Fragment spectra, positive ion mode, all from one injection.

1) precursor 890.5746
strong (>30%): 613.515
medium (5-30%): 327.289 [C20H39O3+] 873.546 [C46H82O13P+ (NH3 lost)] 890.572 [C46H85NO13P+ (precursor)]
Annotation?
C46H85NO13P+; most likely C46H81O13P as [M+NH4]+. No structure assigned. Class: Glycerophospholipids. RT = 5.7 min

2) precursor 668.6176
strong (>30%): 668.617 [C41H82NO5+ (precursor)]
medium (5-30%): 283.262 [C18H35O2+] 311.293 [C20H39O2+]
Best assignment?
Ion formula probably C41H82NO5+. RT = 6.8 min

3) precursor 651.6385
strong (>30%): 264.268 [C18H34N+] 534.521 [C35H68NO2+ (C6H15NO lost)] 552.536 [C35H70NO3+ (C6H13N lost)]
medium (5-30%): 282.284 334.242 516.510 651.637 [C41H83N2O3+ (precursor)]
weak (<5%): 335.245
Identity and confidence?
[M+NH4]+ of Cer 41:2;O2, C41H79NO3. RT = 7.3 min

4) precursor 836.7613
strong (>30%): 563.503 [C36H67O4+] 836.771 [C52H102NO6+ (precursor)]
medium (5-30%): 535.461 537.485 [C34H65O4+] 549.482 551.497 565.518 [C36H69O4+] 577.512 591.531 [C38H71O4+]
weak (<5%): 239.240 299.252 549.507 551.531 776.437 829.698 829.735
Annotation?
Composition C52H102NO6+; not identified further. Class: Glycerolipids. RT = 10.5 min

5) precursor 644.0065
strong (>30%): 346.866 364.878 449.977 625.999 [C18H20BrF3NO15+ (H2O lost)] 644.011 [C18H22BrF3NO16+ (precursor)]
medium (5-30%): 274.969 284.967 374.874 432.981 450.032 467.976 [C12H14BrF3NO10+ (C6H8O6 lost)] 519.859 540.895 563.812 563.849 581.814 583.871 635.402
What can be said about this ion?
The ion is best explained as C18H22BrF3NO16+. RT = 17.9 min

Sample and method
This injection: run type: standard; material: lipid standards; method: positive ion mode
Title: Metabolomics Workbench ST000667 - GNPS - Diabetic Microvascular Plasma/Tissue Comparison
Keywords: Metabolomics Workbench, ST000667, MS analysis
Accession: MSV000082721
